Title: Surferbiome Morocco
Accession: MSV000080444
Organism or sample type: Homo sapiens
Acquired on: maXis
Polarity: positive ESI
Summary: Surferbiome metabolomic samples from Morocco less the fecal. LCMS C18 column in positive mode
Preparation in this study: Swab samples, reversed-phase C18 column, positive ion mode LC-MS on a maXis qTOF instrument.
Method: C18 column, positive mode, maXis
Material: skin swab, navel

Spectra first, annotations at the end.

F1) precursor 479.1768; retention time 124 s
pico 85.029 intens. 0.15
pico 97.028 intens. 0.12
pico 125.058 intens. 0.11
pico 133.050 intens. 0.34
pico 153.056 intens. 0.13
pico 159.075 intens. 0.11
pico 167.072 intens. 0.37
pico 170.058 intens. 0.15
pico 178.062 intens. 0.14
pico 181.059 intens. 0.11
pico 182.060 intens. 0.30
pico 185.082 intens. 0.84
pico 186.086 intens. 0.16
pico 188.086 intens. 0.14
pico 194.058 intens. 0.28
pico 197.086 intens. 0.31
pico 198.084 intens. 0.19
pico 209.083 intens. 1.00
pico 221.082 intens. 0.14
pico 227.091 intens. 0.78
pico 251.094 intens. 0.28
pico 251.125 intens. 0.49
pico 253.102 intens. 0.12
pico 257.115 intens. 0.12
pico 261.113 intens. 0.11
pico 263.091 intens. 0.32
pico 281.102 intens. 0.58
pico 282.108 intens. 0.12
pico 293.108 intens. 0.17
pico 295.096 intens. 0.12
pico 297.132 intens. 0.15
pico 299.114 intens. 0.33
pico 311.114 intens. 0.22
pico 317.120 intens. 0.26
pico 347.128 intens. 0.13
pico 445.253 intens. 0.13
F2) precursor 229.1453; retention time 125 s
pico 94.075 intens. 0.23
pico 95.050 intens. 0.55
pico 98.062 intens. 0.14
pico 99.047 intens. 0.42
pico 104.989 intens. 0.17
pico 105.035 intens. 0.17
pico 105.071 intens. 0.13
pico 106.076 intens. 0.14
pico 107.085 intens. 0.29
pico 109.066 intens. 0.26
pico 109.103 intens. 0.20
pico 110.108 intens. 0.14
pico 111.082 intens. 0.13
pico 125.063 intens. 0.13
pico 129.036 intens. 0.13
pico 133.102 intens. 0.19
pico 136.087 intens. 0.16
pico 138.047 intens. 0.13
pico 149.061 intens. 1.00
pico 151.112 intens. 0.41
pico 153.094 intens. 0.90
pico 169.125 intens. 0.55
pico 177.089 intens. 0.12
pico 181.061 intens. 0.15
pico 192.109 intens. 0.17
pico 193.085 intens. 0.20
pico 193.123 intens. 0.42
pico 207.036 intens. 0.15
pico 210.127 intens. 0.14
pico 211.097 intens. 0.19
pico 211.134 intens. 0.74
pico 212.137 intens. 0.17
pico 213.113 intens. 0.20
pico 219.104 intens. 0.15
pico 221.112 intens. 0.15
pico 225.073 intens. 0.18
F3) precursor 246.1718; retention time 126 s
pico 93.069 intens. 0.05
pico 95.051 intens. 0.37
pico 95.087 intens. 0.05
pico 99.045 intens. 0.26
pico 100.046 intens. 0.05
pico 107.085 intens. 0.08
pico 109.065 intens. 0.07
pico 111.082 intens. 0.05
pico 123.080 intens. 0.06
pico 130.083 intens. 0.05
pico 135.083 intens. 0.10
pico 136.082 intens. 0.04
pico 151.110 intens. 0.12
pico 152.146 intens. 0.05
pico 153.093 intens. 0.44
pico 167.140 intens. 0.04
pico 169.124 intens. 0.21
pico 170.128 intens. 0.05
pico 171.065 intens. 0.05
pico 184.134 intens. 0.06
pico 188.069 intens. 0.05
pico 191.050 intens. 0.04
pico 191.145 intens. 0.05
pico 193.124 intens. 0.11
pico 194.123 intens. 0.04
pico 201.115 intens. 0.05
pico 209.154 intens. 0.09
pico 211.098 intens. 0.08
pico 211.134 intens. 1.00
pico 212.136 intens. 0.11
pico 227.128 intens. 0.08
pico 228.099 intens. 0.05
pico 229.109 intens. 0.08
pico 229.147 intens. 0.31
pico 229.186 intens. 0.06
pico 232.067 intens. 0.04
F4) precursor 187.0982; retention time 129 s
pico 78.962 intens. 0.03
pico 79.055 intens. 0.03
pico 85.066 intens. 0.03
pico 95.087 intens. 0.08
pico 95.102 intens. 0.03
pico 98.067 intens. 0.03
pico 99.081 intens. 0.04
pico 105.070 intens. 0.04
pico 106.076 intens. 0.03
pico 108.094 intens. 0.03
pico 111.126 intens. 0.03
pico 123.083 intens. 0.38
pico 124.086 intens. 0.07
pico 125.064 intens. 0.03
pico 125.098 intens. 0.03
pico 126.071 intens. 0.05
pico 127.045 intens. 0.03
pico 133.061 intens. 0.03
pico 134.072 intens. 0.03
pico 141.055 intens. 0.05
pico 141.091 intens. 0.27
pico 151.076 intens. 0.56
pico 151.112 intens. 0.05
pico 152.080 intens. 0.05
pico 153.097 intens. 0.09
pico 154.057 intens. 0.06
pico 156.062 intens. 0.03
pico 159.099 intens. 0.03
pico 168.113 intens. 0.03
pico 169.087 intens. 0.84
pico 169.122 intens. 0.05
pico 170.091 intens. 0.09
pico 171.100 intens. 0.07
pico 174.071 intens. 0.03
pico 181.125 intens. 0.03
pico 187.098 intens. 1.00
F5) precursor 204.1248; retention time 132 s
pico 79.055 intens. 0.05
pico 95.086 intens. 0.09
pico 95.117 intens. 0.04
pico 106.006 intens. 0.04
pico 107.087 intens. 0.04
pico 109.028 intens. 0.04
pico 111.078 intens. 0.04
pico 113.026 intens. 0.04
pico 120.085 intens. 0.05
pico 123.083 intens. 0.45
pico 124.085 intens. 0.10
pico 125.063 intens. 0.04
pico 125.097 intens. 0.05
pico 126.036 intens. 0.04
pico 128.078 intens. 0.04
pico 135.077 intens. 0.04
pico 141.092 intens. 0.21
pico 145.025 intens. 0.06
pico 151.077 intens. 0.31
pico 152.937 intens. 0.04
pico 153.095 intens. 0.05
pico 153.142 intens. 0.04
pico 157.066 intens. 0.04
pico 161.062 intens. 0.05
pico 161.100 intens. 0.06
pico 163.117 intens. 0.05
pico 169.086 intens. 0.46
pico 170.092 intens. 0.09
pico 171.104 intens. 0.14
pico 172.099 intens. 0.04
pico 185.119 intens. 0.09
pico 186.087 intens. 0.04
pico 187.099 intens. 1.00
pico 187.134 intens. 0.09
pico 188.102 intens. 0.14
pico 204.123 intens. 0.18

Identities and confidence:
F1 (479.1768): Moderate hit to Kelampayoside A, COc1cc(OC2OC(COC3OCC(O)(CO)C3O)C(O)C(O)C2O)cc(OC)c1OC; C20H30O13 as [M+H]+. The formula is firmer than the structure. Alternative with the same formula: 2-[(3,4,5-trihydroxyoxan-2-yl)oxymethyl]-6-(3,4,5-trimethoxyphenoxy)oxane-3,4,5-triol (COc1cc(OC2OC(COC3OCC(O)C(O)C3O)C(O)C(O)C2O)cc(OC)c1OC). Compound class: Organic oxygen compounds / Organooxygen compounds.
F2 (229.1453): Likely formula C12H20O4 ([M+H]+, ion C12H21O4+). (p = 0.90)
F3 (246.1718): Fragment formulas: 211.134 C12H19O3+, 153.093 C9H13O2+. Likely formula C12H20O4 ([M+NH4]+, ion C12H24NO4+). (p = 0.94)
F4 (187.0982): Assigned ions: 169.087 C9H13O3+, 151.076 C9H11O2+, 141.091 C8H13O2+, 141.055 C7H9O3+, 123.083 C8H11O+, 95.087 C7H11+. Composition C9H15O4+; not identified further. (p = 1.00)
F5 (204.1248): Likely formula C9H14O4 ([M+NH4]+, ion C9H18NO4+).
